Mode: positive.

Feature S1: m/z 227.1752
(57.0704, 2) (67.0550, 1) (69.0705, 5)[C5H9+ loss of C7H14N2O2] (71.0861, 2) (72.0448, 4) (81.0703, 1) (86.0968, 100)[C5H12N+ loss of C7H11NO2] (90.9765, 2) (98.0965, 4) (100.1379, 1) (103.9864, 1) (110.0603, 14)[C6H8NO+ loss of C6H15NO] (112.0755, 2) (114.0914, 15)[C6H12NO+ loss of C6H11NO] (121.8819, 1) (126.0904, 1) (133.1015, 2) (144.0805, 5) (154.1589, 20)[C10H20N+ loss of C2H3NO2] (167.0701, 2) (173.1322, 4) (182.1539, 20)[C11H20NO+ loss of CH3NO] (191.1434, 2) (199.0743, 1) (199.0935, 2) (199.1801, 12)[C11H23N2O+ loss of CO] (222.7604, 2) (222.7816, 2) (227.1751, 34)[precursor]
Call: Ion formula C12H23N2O2+; adduct and structure open. Likely class: Carboxylic acids and derivatives. May be an in-source fragment. Confidence 1.00. Observed at 191 s.

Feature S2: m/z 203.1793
(55.0549, 6)[C4H7+ loss of C11H16] (57.0705, 3)[C4H9+ loss of C11H14] (59.0496, 3) (67.0547, 6)[C5H7+ loss of C10H16] (69.0706, 14)[C5H9+ loss of C10H14] (79.0545, 4)[C6H7+ loss of C9H16] (81.0703, 21)[C6H9+ loss of C9H14] (83.0859, 4)[C6H11+ loss of C9H12] (91.0545, 7)[C7H7+ loss of C8H16] (93.0705, 8)[C7H9+ loss of C8H14] (95.0858, 32)[C7H11+ loss of C8H12] (105.0700, 33)[C8H9+ loss of C7H14] (107.0857, 17)[C8H11+ loss of C7H12] (109.1013, 25)[C8H13+ loss of C7H10] (117.0699, 5)[C9H9+ loss of C6H14] (119.0856, 46)[C9H11+ loss of C6H12] (121.1012, 16)[C9H13+ loss of C6H10] (123.1171, 9)[C9H15+ loss of C6H8] (131.0856, 3)[C10H11+ loss of C5H12] (133.0494, 5) (133.1011, 48)[C10H13+ loss of C5H10] (135.1165, 5)[C10H15+ loss of C5H8] (144.0803, 12) (145.0643, 4) (145.1011, 11)[C11H13+ loss of C4H10] (147.1166, 65)[C11H15+ loss of C4H8] (157.0493, 4) (158.0968, 3) (159.1167, 3)[C12H15+ loss of C3H8] (160.1242, 5) (161.1321, 26)[C12H17+ loss of C3H6] (175.1480, 8)[C13H19+ loss of C2H4] (180.0256, 9) (185.1318, 4) (189.0305, 21) (203.1791, 100)[precursor]
Call: Ion formula C15H23+; adduct and structure open. Confidence 1.00. Observed at 188 s.

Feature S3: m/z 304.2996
(58.0658, 37)[C3H8N+] (91.0546, 100)[C7H7+] (212.2370, 41)[C14H30N+ loss of C7H8] (221.1877, 1) (304.2993, 95)[precursor]
Call: Benzododecinium, CCCCCCCCCCCC[N+](C)(C)Cc1ccccc1 or a close isomer (C21H38N, [M]+). Likely class: Benzene and substituted derivatives. Confidence 0.97. Observed at 192 s.
Chance of each structure for C21H38N [M]+: Benzododecinium, CCCCCCCCCCCC[N+](C)(C)Cc1ccccc1, p=97%; none of these, p=3%

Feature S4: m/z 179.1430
(55.0547, 4) (59.0497, 12)[C3H7O+ loss of C9H12] (67.0547, 4)[C5H7+ loss of C7H12O] (69.0341, 5)[C4H5O+ loss of C8H14] (69.0703, 9)[C5H9+ loss of C7H10O] (79.0547, 4)[C6H7+ loss of C6H12O] (81.0703, 18)[C6H9+ loss of C6H10O] (83.0496, 6)[C5H7O+ loss of C7H12] (83.0858, 3) (91.0544, 7)[C7H7+ loss of C5H12O] (93.0701, 9)[C7H9+ loss of C5H10O] (95.0858, 16)[C7H11+ loss of C5H8O] (97.0650, 42)[C6H9O+ loss of C6H10] (97.1011, 4)[C7H13+ loss of C5H6O] (105.0700, 32)[C8H9+ loss of C4H10O] (107.0857, 8)[C8H11+ loss of C4H8O] (109.0650, 38)[C7H9O+ loss of C5H10] (109.1014, 29)[C8H13+ loss of C4H6O] (119.0854, 30)[C9H11+ loss of C3H8O] (121.0646, 3) (121.1013, 36)[C9H13+ loss of C3H6O] (123.0806, 10)[C8H11O+ loss of C4H8] (133.0650, 5) (133.1016, 16)[C10H13+ loss of C2H6O] (135.1166, 10)[C10H15+ loss of C2H4O] (137.0956, 4)[C9H13O+ loss of C3H6] (161.0593, 6) (161.0802, 5) (161.0959, 9) (161.1323, 100)[C12H17+ loss of H2O] (164.0404, 4) (179.1428, 90)[precursor]
Call: Likely formula C12H18O ([M+H]+, ion C12H19O+). Confidence 0.83. Observed at 193 s.

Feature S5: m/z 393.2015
(55.0185, 3) (57.0340, 3) (69.0340, 8)[C4H5O+] (69.0704, 25)[C5H9+] (71.0499, 3) (74.0966, 3) (81.0340, 20)[C5H5O+] (99.0444, 6)[C5H7O2+] (165.1383, 2) (175.0873, 5)[C10H11N2O+] (175.9812, 2) (191.0813, 100)[C10H11N2O2+] (307.1284, 33)[C15H19N2O5+ loss of C5H10O] (325.1387, 31)[C15H21N2O6+ loss of C5H8] (334.0813, 3) (361.0694, 3)
Call: Likely formula C20H28N2O6 ([M+H]+, ion C20H29N2O6+). Likely class: Diazanaphthalenes. Confidence 0.92. Observed at 197 s.
Chance of each structure for C20H28N2O6 [M+H]+: CC(C)=CCn1c(=O)c(=O)n(CC(O)C(O)C(O)CO)c2cc(C)c(C)cc21, p=45%; Hunanamycin A, Cc1cc2c3c(c1C)C(C)(C)CCn3c(=O)c(=O)n2CC(O)C(O)C(O)CO, p=26%; none of these, p=29%

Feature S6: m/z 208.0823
(57.0705, 43)[C4H9+ loss of C4H9NOS2] (78.9675, 9)[CH3S2+ loss of C7H15NO] (85.0653, 8)[C5H9O+ loss of C3H9NS2] (86.0968, 10)[C5H12N+ loss of C3H6OS2] (106.9986, 30)[C3H7S2+ loss of C5H11NO] (114.0911, 2) (121.0283, 2) (124.0249, 8)[C3H10NS2+ loss of C5H8O] (128.1068, 2) (160.0789, 100)[C7H14NOS+ loss of CH4S] (162.0551, 2) (208.0789, 1)
Call: Likely formula C8H17NOS2 ([M+H]+, ion C8H18NOS2+). Likely class: Fatty Acyls. Confidence 0.97. Observed at 192 s.

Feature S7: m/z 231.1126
(94.0524, 1) (161.0705, 1) (170.0835, 1) (187.0867, 6)[C11H11N2O+ loss of C2H4O] (198.0785, 4)[C12H10N2O+•] (199.0869, 1) (201.0644, 1) (202.0718, 1) (203.0816, 1) (215.0813, 17)[C12H11N2O2+ loss of CH4] (216.0891, 28)[C12H12N2O2+•] (231.1126, 100)[precursor]
Call: Likely formula C13H14N2O2 ([M+H]+, ion C13H15N2O2+). Confidence 0.93. Observed at 190 s.

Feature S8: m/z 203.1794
(55.0547, 3)[C4H7+ loss of C11H16] (57.0707, 2) (67.0548, 5)[C5H7+ loss of C10H16] (69.0704, 7)[C5H9+ loss of C10H14] (79.0547, 2) (81.0703, 24)[C6H9+ loss of C9H14] (83.0858, 2) (91.0544, 3)[C7H7+ loss of C8H16] (93.0704, 8)[C7H9+ loss of C8H14] (95.0858, 51)[C7H11+ loss of C8H12] (97.1019, 2) (105.0701, 26)[C8H9+ loss of C7H14] (107.0854, 10)[C8H11+ loss of C7H12] (109.1013, 31)[C8H13+ loss of C7H10] (119.0856, 23)[C9H11+ loss of C6H12] (121.1012, 14)[C9H13+ loss of C6H10] (123.1168, 13)[C9H15+ loss of C6H8] (133.1011, 23)[C10H13+ loss of C5H10] (135.1165, 3)[C10H15+ loss of C5H8] (144.0807, 9) (145.1008, 2) (147.1167, 54)[C11H15+ loss of C4H8] (160.1242, 2) (161.1321, 14)[C12H17+ loss of C3H6] (168.0139, 2) (175.0245, 2) (175.1476, 5)[C13H19+ loss of C2H4] (185.1328, 3) (188.1551, 1) (203.1792, 100)[precursor]
Call: Ion formula C15H23+; adduct and structure open. Confidence 1.00. Observed at 193 s.

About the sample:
Source: Streptomyces sp.
Acquired on: Q Exactive HF
Dataset: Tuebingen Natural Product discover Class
Tags: Natural compounds, Streptomyces
